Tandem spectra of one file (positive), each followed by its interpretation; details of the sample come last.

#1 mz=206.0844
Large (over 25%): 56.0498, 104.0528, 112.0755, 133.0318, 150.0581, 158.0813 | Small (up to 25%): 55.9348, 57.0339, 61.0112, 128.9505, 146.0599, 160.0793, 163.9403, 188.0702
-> C8H15NO3S, [M+H]+, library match (level 2). SMILES CCC(=O)NC(CCSC)C(=O)O. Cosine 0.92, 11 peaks. Elutes at 1.7 min.
Peak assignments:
160.0793 C7H14NOS+
158.0813 C7H12NO3+
150.0581 C5H12NO2S+ (*NC(CCSC)C(=O)O)
133.0318 C5H9O2S+ (*C(CCSC)C(=O)O)
112.0755 C6H10NO+
104.0528 C4H10NS+
61.0112 C2H5S+
57.0339 C3H5O+
56.0498 C3H6N+

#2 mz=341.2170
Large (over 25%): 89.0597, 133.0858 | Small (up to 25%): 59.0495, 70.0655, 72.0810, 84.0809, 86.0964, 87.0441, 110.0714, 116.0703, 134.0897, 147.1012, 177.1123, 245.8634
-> Ion C15H33O8+, likely [M+H]+ of C15H32O8; structure open. Likely class: Organooxygen compounds. Elutes at 2.5 min.
Chance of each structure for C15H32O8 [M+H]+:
COCCOCCOCCOCCOCCOCCOCCO, p=19%
OCCCOCCOCCOCCOCCOCCOCCO, p=11%
OCCOCCOCCCOCCOCCOCCOCCO (in silico), p=7%
none of these, p=63%
Peak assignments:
177.1123 C8H17O4+
133.0858 C6H13O3+
89.0597 C4H9O2+
87.0441 C4H7O2+
59.0495 C3H7O+

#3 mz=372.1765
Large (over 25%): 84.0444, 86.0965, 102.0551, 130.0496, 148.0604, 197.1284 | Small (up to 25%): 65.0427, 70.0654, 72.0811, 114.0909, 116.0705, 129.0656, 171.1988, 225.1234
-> Ion C16H26N3O7+, likely [M+H]+ of C16H25N3O7; structure open. Elutes at 1.4 min.
Chance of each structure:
CC(C)CC(NC(=O)C1CCC(=O)N1)C(=O)NC(CCC(=O)O)C(=O)O as [M+H]+ (in silico), p=15%
Glu-Leu-Glu, CC(C)CC(NC(=O)C(N)CCC(=O)O)C(=O)NC(CCC(=O)O)C(=O)O as [M+H-H2O]+, p=10%
none of these, p=75%
Peak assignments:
225.1234 C11H17N2O3+
197.1284 C10H17N2O2+
148.0604 C5H10NO4+
130.0496 C5H8NO3+
129.0656 C5H9N2O2+
116.0705 C5H10NO2+
114.0909 C6H12NO+
102.0551 C4H8NO2+
86.0965 C5H12N+
84.0444 C4H6NO+
72.0811 C4H10N+
70.0654 C4H8N+

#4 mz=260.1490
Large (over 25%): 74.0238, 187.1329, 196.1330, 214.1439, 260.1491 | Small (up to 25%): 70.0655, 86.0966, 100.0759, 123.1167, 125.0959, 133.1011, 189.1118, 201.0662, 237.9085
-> Ion C12H22NO5+, likely [M+H]+ of C12H21NO5; structure open. Elutes at 2.1 min.
Peak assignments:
260.1491 C12H22NO5+ precursor
214.1439 C11H20NO3+
196.1330 C11H18NO2+
189.1118 C9H17O4+
187.1329 C10H19O3+
133.1011 C10H13+
125.0959 C8H13O+
123.1167 C9H15+
100.0759 C5H10NO+
86.0966 C5H12N+
74.0238 C2H4NO2+
70.0655 C4H8N+

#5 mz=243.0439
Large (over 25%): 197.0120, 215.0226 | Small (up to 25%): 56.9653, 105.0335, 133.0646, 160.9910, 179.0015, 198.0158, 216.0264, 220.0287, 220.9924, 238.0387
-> No confident match or formula. Elutes at 2.8 min.

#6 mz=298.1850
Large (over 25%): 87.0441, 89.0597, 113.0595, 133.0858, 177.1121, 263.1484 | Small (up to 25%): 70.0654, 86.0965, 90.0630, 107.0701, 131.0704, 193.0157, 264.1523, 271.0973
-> Ion C12H28NO7+, likely [M+NH4]+ of C12H24O7; structure open. Likely class: Organooxygen compounds. Elutes at 2.2 min.
Chance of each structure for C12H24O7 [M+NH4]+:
O=CCOCCOCCOCCOCCOCCO, p=15%
1,4,7,10,13,16-hexaoxacyclooctadecan-2-ol, OC1COCCOCCOCCOCCOCCO1, p=8%
1,4,7,10,13-pentaoxacycloheptadecane-15,16-diol, OC1COCCOCCOCCOCCOCC1O, p=7%
O=C(CCCO)OCCOCCOCCOCCO (in silico), p=6%
none of these, p=64%
Peak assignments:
263.1484 C12H23O6+
177.1121 C8H17O4+
133.0858 C6H13O3+
113.0595 C6H9O2+
89.0597 C4H9O2+
87.0441 C4H7O2+

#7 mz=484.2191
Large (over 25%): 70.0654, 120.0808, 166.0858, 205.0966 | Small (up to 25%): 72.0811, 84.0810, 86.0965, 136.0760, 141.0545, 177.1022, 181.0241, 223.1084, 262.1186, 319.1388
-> Ion C24H30N5O6+, likely [M+H]+ of C24H29N5O6; structure open. Likely class: Polypeptides. Elutes at 2.8 min.
Chance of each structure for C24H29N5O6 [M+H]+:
NCC(=O)NC(Cc1ccccc1)C(=O)NCC(=O)NCC(=O)NC(Cc1ccccc1)C(=O)O, p=34%
NC(Cc1ccccc1)C(=O)NCC(=O)NCC(=O)NCC(=O)NC(Cc1ccccc1)C(=O)O (in silico), p=15%
none of these, p=51%
Peak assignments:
319.1388 C15H19N4O4+
262.1186 C13H16N3O3+
223.1084 C11H15N2O3+
205.0966 C11H13N2O2+
181.0241 C7H5N2O4+
177.1022 C10H13N2O+
166.0858 C9H12NO2+
141.0545 C7H9O3+
136.0760 C8H10NO+
120.0808 C8H10N+
86.0965 C5H12N+
84.0810 C5H10N+
72.0811 C4H10N+
70.0654 C4H8N+

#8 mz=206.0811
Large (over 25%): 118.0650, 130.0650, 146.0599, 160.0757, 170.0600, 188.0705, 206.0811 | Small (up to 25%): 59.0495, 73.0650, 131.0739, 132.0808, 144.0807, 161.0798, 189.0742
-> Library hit: Indolelactic acid; C11H11NO3; [M+H]+; c12ccccc1c(CC(O)C(=O)O)c[nH]2. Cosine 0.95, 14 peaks. Elutes at 2.7 min.
Peak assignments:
206.0811 C11H12NO3+ precursor
188.0705 C11H10NO2+
170.0600 C11H8NO+
160.0757 C10H10NO+
146.0599 C9H8NO+
144.0807 C10H10N+
132.0808 C9H10N+ (*Cc1c[nH]c2ccccc12)
130.0650 C9H8N+ indolylmethyl (quinolinium)
118.0650 C8H8N+ (*c1c[nH]c2ccccc12)

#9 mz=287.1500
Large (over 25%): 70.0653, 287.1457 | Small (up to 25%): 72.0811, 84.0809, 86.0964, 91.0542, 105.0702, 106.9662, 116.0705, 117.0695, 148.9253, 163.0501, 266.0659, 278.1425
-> No annotation. Elutes at 2.2 min.

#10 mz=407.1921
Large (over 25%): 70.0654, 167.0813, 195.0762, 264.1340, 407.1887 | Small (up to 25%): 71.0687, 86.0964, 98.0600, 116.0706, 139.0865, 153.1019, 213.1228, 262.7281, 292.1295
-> Ion C19H27N4O6+, likely [M+H]+ of C19H26N4O6; structure open. Likely class: Polypeptides. Elutes at 2.1 min.
Peak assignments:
407.1887 C19H27N4O6+ precursor
292.1295 C14H18N3O4+
264.1340 C13H18N3O3+
213.1228 C10H17N2O3+
195.0762 C9H11N2O3+
167.0813 C8H11N2O2+
139.0865 C7H11N2O+
116.0706 C5H10NO2+
98.0600 C5H8NO+
86.0964 C5H12N+
70.0654 C4H8N+

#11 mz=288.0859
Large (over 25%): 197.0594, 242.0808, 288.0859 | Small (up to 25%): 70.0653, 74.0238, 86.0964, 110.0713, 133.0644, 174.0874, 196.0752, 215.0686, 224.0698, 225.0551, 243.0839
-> Ion C15H14NO5+, likely [M+H]+ of C15H13NO5; structure open. Elutes at 2.5 min.
Peak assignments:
288.0859 C15H14NO5+ precursor
242.0808 C14H12NO3+
225.0551 C14H9O3+
224.0698 C14H10NO2+
197.0594 C13H9O2+
133.0644 C9H9O+
74.0238 C2H4NO2+
70.0653 C4H8N+

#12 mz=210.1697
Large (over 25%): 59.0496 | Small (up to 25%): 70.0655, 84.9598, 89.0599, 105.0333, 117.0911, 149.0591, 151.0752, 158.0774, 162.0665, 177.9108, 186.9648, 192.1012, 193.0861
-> Ion C9H24NO4+, likely [M+NH4]+ of C9H20O4; structure open. Likely class: Organooxygen compounds. Elutes at 2.0 min.
Chance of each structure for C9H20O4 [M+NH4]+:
2-[2-(2-hydroxypropoxy)propoxy]propan-1-ol, CC(O)COC(C)COC(C)CO, p=8%
3-[3-(3-hydroxypropoxy)propoxy]propan-1-ol, OCCCOCCCOCCCO, p=8%
none of these, p=84%
Peak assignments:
117.0911 C6H13O2+
89.0599 C4H9O2+
59.0496 C3H7O+

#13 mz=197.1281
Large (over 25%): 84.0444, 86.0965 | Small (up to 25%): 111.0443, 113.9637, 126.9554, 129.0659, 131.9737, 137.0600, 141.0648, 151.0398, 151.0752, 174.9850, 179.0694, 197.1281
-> The ion is C10H17N2O2+. Elutes at 2.2 min.
Chance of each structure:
N-(2-hydroxy-3-methylbutyl)-5-oxopyrrolidine-2-carboxamide, CC(C)C(O)CNC(=O)C1CCC(=O)N1 as [M+H-H2O]+, p=6%
Fasoracetam, O=C1CCC(C(=O)N2CCCCC2)N1 as [M+H]+, p=6%
N-(3-hydroxypentyl)-5-oxopyrrolidine-2-carboxamide, CCC(O)CCNC(=O)C1CCC(=O)N1 as [M+H-H2O]+, p=3%
none of these, p=85%
Peak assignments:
197.1281 C10H17N2O2+ precursor
151.0752 C9H11O2+
141.0648 C6H9N2O2+
137.0600 C8H9O2+
129.0659 C5H9N2O2+
111.0443 C6H7O2+
86.0965 C5H12N+
84.0444 C4H6NO+

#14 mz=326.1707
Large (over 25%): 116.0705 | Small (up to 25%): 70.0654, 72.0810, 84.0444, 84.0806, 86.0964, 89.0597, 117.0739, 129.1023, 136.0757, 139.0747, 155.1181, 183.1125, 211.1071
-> The ion is C15H24N3O5+. Elutes at 2.2 min.
Chance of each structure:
Glu-Val-Pro, CC(C)C(NC(=O)C(N)CCC(=O)O)C(=O)N1CCCC1C(=O)O as [M+H-H2O]+, p=10%
CC(C)C(NC(=O)C1CCC(=O)N1)C(=O)N1CCCC1C(=O)O as [M+H]+ (in silico), p=7%
none of these, p=83%
Peak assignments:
183.1125 C9H15N2O2+
136.0757 C8H10NO+
129.1023 C6H13N2O+
116.0705 C5H10NO2+
89.0597 C4H9O2+
84.0444 C4H6NO+
72.0810 C4H10N+
70.0654 C4H8N+

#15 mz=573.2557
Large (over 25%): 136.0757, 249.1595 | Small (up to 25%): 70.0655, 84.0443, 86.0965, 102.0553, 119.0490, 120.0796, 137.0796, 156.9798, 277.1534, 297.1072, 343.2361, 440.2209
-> The ion is C28H37N4O9+. Likely class: Polypeptides. Elutes at 2.9 min.
Peak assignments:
297.1072 C13H17N2O6+
277.1534 C15H21N2O3+
249.1595 C14H21N2O2+
136.0757 C8H10NO+
86.0965 C5H12N+
70.0655 C4H8N+

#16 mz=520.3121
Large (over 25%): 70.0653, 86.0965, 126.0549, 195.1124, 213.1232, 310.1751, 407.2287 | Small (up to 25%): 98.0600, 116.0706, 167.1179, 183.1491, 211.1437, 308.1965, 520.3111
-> Ion C26H42N5O6+, likely [M+H]+ of C26H41N5O6; structure open. Elutes at 2.3 min.
Chance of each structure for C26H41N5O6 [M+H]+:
CCC(C)C(N)C(=O)N1CCCC1C(=O)N1CCCC1C(=O)N1CCCC1C(=O)N1CCCC1C(=O)O (in silico), p=12%
CC(C)CC(N)C(=O)N1CCCC1C(=O)N1CCCC1C(=O)N1CCCC1C(=O)N1CCCC1C(=O)O (in silico), p=8%
none of these, p=80%
Peak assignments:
520.3111 C26H42N5O6+ precursor
407.2287 C20H31N4O5+
310.1751 C15H24N3O4+
308.1965 C16H26N3O3+
213.1232 C10H17N2O3+
211.1437 C11H19N2O2+
195.1124 C10H15N2O2+
183.1491 C10H19N2O+
167.1179 C9H15N2O+
126.0549 C6H8NO2+
116.0706 C5H10NO2+
98.0600 C5H8NO+
86.0965 C5H12N+
70.0653 C4H8N+

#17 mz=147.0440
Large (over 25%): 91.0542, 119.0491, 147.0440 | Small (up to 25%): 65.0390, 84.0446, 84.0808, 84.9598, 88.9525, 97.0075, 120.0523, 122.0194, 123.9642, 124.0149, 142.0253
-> The ion is C9H7O2+. Elutes at 2.6 min.
Peak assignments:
147.0440 C9H7O2+ precursor
119.0491 C8H7O+
91.0542 C7H7+

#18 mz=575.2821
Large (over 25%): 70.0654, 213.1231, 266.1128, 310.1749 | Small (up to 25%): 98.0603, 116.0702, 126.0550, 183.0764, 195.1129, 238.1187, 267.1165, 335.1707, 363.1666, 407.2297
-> Ion C27H39N6O8+, likely [M+H]+ of C27H38N6O8; structure open. Elutes at 2.0 min.
Chance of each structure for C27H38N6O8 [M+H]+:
O=C1CCC(C(=O)NCC(=O)N2CCCC2C(=O)N2CCCC2C(=O)N2CCCC2C(=O)N2CCCC2C(=O)O)N1 (in silico), p=19%
none of these, p=81%
Peak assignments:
407.2297 C20H31N4O5+
363.1666 C17H23N4O5+
310.1749 C15H24N3O4+
266.1128 C12H16N3O4+
238.1187 C11H16N3O3+
213.1231 C10H17N2O3+
195.1129 C10H15N2O2+
183.0764 C8H11N2O3+
126.0550 C6H8NO2+
116.0702 C5H10NO2+
98.0603 C5H8NO+
70.0654 C4H8N+

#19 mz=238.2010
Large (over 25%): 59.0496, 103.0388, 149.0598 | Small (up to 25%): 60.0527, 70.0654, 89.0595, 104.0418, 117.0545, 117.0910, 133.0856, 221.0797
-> Ion C11H28NO4+, likely [M+NH4]+ of C11H24O4; structure open. Elutes at 1.9 min.
Peak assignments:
117.0910 C6H13O2+
117.0545 C5H9O3+
103.0388 C4H7O3+
89.0595 C4H9O2+
59.0496 C3H7O+

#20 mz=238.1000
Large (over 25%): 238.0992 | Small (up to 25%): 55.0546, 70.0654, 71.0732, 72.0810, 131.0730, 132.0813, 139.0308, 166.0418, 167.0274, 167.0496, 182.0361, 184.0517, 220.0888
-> The ion is C13H17ClNO+. Elutes at 2.7 min.
Peak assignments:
238.0992 C13H17ClNO+ precursor
220.0888 C13H15ClN+
184.0517 C9H11ClNO+
182.0361 C9H9ClNO+
167.0496 C9H10ClN+•
166.0418 C9H9ClN+
139.0308 C8H8Cl+
132.0813 C9H10N+
131.0730 C9H9N+•
72.0810 C4H10N+
70.0654 C4H8N+
55.0546 C4H7+

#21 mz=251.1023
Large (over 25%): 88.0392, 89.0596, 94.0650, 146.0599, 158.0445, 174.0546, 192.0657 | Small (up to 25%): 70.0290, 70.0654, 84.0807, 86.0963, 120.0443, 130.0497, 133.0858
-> [M+H]+ of C12H14N2O4; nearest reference CC(=O)NC(CC(=O)c1ccccc1N)C(=O)O, or a close isomer. Elutes at 2.4 min.
Peak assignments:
192.0657 C10H10NO3+
174.0546 C10H8NO2+
158.0445 C6H8NO4+
146.0599 C9H8NO+
130.0497 C5H8NO3+
120.0443 C7H6NO+
94.0650 C6H8N+
88.0392 C3H6NO2+
70.0290 C3H4NO+

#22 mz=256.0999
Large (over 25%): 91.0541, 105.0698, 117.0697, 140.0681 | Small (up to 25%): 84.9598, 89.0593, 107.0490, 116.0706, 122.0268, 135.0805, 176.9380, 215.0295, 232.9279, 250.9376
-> Ion C12H18NO3S+, likely [M+H]+ of C12H17NO3S; structure open. Elutes at 1.4 min.
Chance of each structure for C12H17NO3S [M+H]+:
NC(CSC(CCO)c1ccccc1)C(=O)O (in silico), p=16%
none of these, p=84%
Peak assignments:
135.0805 C9H11O+
122.0268 C3H8NO2S+
117.0697 C9H9+
116.0706 C5H10NO2+
107.0490 C7H7O+
105.0698 C8H9+
91.0541 C7H7+

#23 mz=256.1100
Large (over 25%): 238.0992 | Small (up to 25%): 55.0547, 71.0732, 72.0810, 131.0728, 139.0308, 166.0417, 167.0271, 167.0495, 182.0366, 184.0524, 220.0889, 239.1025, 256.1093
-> Level 2: Radafaxine | C13H18ClNO2 | [M+H]+ | CC1NC(C)(C)COC1(O)c1cccc(Cl)c1 The isomer hydroxybupropion (CC(NC(C)(C)CO)C(=O)c1cccc(Cl)c1) fits about as well. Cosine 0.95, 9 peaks. Elutes at 2.7 min.
Peak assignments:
256.1093 C13H19ClNO2+ precursor
238.0992 C13H17ClNO+
220.0889 C13H15ClN+
184.0524 C9H11ClNO+
182.0366 C9H9ClNO+
167.0495 C9H10ClN+•
166.0417 C9H9ClN+
139.0308 C8H8Cl+
72.0810 C4H10N+
55.0547 C4H7+

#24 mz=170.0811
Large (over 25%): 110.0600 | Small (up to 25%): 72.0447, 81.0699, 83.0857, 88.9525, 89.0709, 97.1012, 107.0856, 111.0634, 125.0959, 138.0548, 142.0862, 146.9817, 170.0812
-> The ion is C8H12NO3+. Elutes at 2.5 min.
Peak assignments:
170.0812 C8H12NO3+ precursor
142.0862 C7H12NO2+
138.0548 C7H8NO2+
110.0600 C6H8NO+

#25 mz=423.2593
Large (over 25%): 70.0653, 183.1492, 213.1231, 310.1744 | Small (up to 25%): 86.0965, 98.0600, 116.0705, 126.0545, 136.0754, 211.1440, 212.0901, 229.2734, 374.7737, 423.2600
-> Ion C21H35N4O5+, likely [M+H]+ of C21H34N4O5; structure open. Elutes at 1.5 min.
Chance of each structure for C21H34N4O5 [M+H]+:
CC(C)CC(N)C(=O)N1CCCC1C(=O)N1CCCC1C(=O)N1CCCC1C(=O)O (in silico), p=12%
CCC(C)C(N)C(=O)N1CCCC1C(=O)N1CCCC1C(=O)N1CCCC1C(=O)O (in silico), p=9%
none of these, p=79%
Peak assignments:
423.2600 C21H35N4O5+ precursor
310.1744 C15H24N3O4+
213.1231 C10H17N2O3+
211.1440 C11H19N2O2+
183.1492 C10H19N2O+
136.0754 C8H10NO+
126.0545 C6H8NO2+
116.0705 C5H10NO2+
98.0600 C5H8NO+
86.0965 C5H12N+
70.0653 C4H8N+

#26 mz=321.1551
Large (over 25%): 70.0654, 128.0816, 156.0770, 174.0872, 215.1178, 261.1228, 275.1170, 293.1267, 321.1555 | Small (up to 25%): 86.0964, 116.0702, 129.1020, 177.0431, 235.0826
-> Ion C15H21N4O4+, likely [M+H]+ of C15H20N4O4; structure open. Likely class: Carboxylic acids and derivatives. Elutes at 2.5 min.
Chance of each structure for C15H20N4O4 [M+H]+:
NC(N)=NCCCC(=O)C(=O)NC(Cc1ccccc1)C(=O)O (in silico), p=19%
NC(N)=NCCC(C=O)C(=O)NC(Cc1ccccc1)C(=O)O (in silico), p=3%
none of these, p=78%
Peak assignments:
321.1555 C15H21N4O4+ precursor
261.1228 C14H17N2O3+
235.0826 C10H11N4O3+
215.1178 C13H15N2O+
174.0872 C6H12N3O3+
156.0770 C6H10N3O2+
129.1020 C6H13N2O+
128.0816 C5H10N3O+
116.0702 C5H10NO2+
86.0964 C5H12N+
70.0654 C4H8N+

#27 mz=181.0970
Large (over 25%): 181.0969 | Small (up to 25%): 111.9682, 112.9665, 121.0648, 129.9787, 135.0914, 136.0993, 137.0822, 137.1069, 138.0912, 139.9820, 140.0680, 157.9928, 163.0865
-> The ion is C9H13N2O2+. Elutes at 2.0 min.
Peak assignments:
181.0969 C9H13N2O2+ precursor
163.0865 C9H11N2O+
138.0912 C8H12NO+
137.1069 C8H13N2+
136.0993 C8H12N2+•
135.0914 C8H11N2+
121.0648 C8H9O+

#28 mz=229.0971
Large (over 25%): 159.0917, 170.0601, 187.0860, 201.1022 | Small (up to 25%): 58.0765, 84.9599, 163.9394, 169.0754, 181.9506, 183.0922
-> Level 2: N-Acetyltryptophan | C13H14N2O3 | [M+H-H2O]+ | CC(O)=NC(Cc1c[nH]c2ccccc12)C(=O)O. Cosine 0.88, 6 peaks. Elutes at 2.9 min.
Peak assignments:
201.1022 C12H13N2O+
187.0860 C11H11N2O+
183.0922 C12H11N2+
170.0601 C11H8NO+
169.0754 C11H9N2+
159.0917 C10H11N2+ tryptophan immonium

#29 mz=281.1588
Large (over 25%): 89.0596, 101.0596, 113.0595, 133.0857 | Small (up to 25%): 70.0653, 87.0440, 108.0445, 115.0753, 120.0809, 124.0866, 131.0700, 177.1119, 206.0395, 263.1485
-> Best formula C12H24O7 as [M+H]+; not identified further. Elutes at 2.2 min.
Peak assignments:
263.1485 C12H23O6+
177.1119 C8H17O4+
133.0857 C6H13O3+
115.0753 C6H11O2+
113.0595 C6H9O2+
101.0596 C5H9O2+
89.0596 C4H9O2+
87.0440 C4H7O2+

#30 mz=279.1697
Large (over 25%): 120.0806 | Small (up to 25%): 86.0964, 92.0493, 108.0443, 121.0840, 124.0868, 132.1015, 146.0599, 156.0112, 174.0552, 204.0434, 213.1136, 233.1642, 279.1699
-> Ion C15H23N2O3+, likely [M+H]+ of C15H22N2O3; structure open. Likely class: Carboxylic acids and derivatives. Elutes at 2.4 min.
Chance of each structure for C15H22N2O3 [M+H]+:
H-Phe-Leu-OH, CC(C)CC(NC(=O)C(N)Cc1ccccc1)C(=O)O, p=6%
Phenylalanylisoleucine, CCC(C)C(NC(=O)C(N)Cc1ccccc1)C(=O)O, p=4%
none of these, p=90%
Peak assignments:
279.1699 C15H23N2O3+ precursor
132.1015 C6H14NO2+
120.0806 C8H10N+
108.0443 C6H6NO+
86.0964 C5H12N+

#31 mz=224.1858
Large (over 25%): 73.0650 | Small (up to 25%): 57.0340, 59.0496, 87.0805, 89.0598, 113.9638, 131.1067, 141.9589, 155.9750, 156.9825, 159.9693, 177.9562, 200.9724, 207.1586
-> Ion C10H26NO4+, likely [M+NH4]+ of C10H22O4; structure open. Elutes at 2.8 min.
Chance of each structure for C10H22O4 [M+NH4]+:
COCC(C)OCC(C)OCC(C)O, p=10%
3-[3-(3-methoxypropoxy)propoxy]propan-1-ol, COCCCOCCCOCCCO, p=9%
none of these, p=81%
Peak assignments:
207.1586 C10H23O4+
131.1067 C7H15O2+
87.0805 C5H11O+
73.0650 C4H9O+
59.0496 C3H7O+
57.0340 C3H5O+

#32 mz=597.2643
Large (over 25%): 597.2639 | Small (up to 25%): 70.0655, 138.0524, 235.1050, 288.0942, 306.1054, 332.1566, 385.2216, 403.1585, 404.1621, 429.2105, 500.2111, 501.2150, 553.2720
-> Ion C27H38N6NaO8+, likely [M+Na]+ of C27H38N6O8; structure open. Elutes at 2.1 min.
Chance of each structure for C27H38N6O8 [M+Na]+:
O=C1CCC(C(=O)NCC(=O)N2CCCC2C(=O)N2CCCC2C(=O)N2CCCC2C(=O)N2CCCC2C(=O)O)N1 (in silico), p=16%
none of these, p=84%
Peak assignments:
597.2639 C27H38N6NaO8+ precursor
553.2720 C26H38N6NaO6+
235.1050 C10H16N2NaO3+
138.0524 C5H9NNaO2+
70.0655 C4H8N+

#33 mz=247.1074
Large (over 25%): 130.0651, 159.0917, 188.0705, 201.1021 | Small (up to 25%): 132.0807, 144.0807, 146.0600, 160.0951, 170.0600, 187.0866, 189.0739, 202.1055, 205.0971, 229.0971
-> Neutral formula C13H14N2O3 ([M+H]+); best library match N-Acetyltryptophan, SMILES C(C)(O)=NC(Cc1c[nH]c2ccccc12)C(=O)O. Elutes at 2.9 min.
Peak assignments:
229.0971 C13H13N2O2+
205.0971 C11H13N2O2+
201.1021 C12H13N2O+
188.0705 C11H10NO2+ (*C(Cc1c[nH]c2ccccc12)C(=O)O)
187.0866 C11H11N2O+
170.0600 C11H8NO+
159.0917 C10H11N2+ tryptophan immonium
146.0600 C9H8NO+
144.0807 C10H10N+
132.0807 C9H10N+ (*Cc1c[nH]c2ccccc12)
130.0651 C9H8N+ indolylmethyl (quinolinium)

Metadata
Species: Homo sapiens
MS platform: Q Exactive
Preparation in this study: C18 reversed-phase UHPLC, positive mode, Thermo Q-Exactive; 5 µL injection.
Time: 19:00
Method: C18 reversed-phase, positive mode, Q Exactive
Dataset: SEED - - part 1 Jan 2018
Keywords: SEED, Human
